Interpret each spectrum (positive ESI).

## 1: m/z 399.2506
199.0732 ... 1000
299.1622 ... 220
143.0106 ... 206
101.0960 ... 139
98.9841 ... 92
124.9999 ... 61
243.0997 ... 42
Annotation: Tri(butoxyethyl)phosphate, C18H39O7P, [M+H]+, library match (level 2). SMILES CCCCOCCOP(=O)(OCCOCCCC)OCCOCCCC. Class: Organic phosphoric acids and derivatives. Retention 6.0 min.
Annotated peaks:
  98.9841: H4O4P+
  101.0960: C6H13O+ (piece *CCOCCCC)
  124.9999: C2H6O4P+
  143.0106: C2H8O5P+
  199.0732: C6H16O5P+
  243.0997: C8H20O6P+
  299.1622: C12H28O6P+ (piece *OP(=O)(OCCOCCCC)OCCOCCCC)

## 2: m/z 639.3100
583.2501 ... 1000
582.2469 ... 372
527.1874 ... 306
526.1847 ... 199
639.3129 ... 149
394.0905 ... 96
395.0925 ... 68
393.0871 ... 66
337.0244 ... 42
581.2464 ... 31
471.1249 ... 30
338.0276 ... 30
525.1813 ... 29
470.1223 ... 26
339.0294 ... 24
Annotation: Unknown. Retention 8.0 min.

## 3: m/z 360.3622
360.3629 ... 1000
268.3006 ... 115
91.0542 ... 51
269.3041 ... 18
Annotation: [M]+ of C25H46N: Cetalkonium, CCCCCCCCCCCCCCCC[N+](C)(C)Cc1ccccc1, or an isomer much like it. Class: Benzene and substituted derivatives. Retention 9.4 min.
Candidates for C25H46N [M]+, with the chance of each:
  Cetalkonium, CCCCCCCCCCCCCCCC[N+](C)(C)Cc1ccccc1 (0.97)
  something else (0.03)
Annotated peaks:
  91.0542: C7H7+
  268.3006: C18H38N+ loss of C7H8
  360.3629: C25H46N+ precursor

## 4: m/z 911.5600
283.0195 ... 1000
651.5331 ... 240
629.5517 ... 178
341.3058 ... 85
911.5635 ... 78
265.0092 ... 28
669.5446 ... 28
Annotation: [M+Na]+ of PI 38:3, C47H85O13P. Retention 18.7 min.
Annotated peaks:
  283.0195: C6H13NaO9P+
  341.3058: C21H41O3+
  629.5517: C41H73O4+
  911.5635: C47H85NaO13P+ precursor

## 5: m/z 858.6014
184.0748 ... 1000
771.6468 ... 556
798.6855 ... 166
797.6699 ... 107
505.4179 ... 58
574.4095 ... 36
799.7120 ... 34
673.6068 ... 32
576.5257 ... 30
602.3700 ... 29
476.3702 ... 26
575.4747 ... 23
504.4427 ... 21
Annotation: Level 3: PC 42:8 | C50H84NO8P | [M+H]+. Retention 18.8 min.

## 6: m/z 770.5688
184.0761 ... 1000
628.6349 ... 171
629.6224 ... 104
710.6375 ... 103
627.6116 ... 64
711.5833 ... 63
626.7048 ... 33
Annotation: Best ion formula, uncertain: C43H81NO8P+. Retention 19.5 min.
Annotated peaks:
  184.0761: C12H10NO+

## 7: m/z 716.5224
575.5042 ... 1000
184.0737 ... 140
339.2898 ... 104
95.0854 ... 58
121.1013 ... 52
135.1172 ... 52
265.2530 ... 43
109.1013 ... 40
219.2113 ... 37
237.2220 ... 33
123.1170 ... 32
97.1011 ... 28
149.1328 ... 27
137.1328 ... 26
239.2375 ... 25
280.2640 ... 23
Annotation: Composition C39H75NO8P+; not identified further. Class: Glycerophospholipids. Retention 19.7 min.
Annotated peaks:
  95.0854: C7H11+
  109.1013: C8H13+
  121.1013: C9H13+
  135.1172: C10H15+
  184.0737: C5H15NO4P+
  265.2530: C18H33O+
  339.2898: C21H39O3+
  575.5042: C37H67O4+

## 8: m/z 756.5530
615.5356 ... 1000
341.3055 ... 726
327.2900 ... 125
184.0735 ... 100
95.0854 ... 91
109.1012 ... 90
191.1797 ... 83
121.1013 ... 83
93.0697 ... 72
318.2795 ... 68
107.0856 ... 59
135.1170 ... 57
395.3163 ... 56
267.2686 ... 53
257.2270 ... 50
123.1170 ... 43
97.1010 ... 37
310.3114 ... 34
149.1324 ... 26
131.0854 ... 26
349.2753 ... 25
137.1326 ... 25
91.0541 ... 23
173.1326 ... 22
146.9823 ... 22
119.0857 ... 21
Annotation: Composition C42H79NO8P+; not identified further. Class: Glycerophospholipids. Retention 21.8 min.
Annotated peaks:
  93.0697: C7H9+
  95.0854: C7H11+
  107.0856: C8H11+
  109.1012: C8H13+
  121.1013: C9H13+
  123.1170: C9H15+
  135.1170: C10H15+
  184.0735: C5H15NO4P+
  191.1797: C14H23+
  257.2270: C19H29+
  267.2686: C18H35O+
  318.2795: C21H36NO+
  327.2900: C20H39O3+
  341.3055: C21H41O3+
  395.3163: C24H43O4+
  615.5356: C40H71O4+

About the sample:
Source: Homo sapiens
MS platform: LTQ Orbitrap Velos
Material: hepatocarcinoma cell line cells
Time: 8 h
Treatment: mock infection (no virus)
Method: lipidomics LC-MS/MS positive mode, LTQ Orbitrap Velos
Extract: chloroform/methanol lipid phase (MPLEx)
Title: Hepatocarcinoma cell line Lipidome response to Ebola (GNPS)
Keywords: omics, lipidomics, Ebola
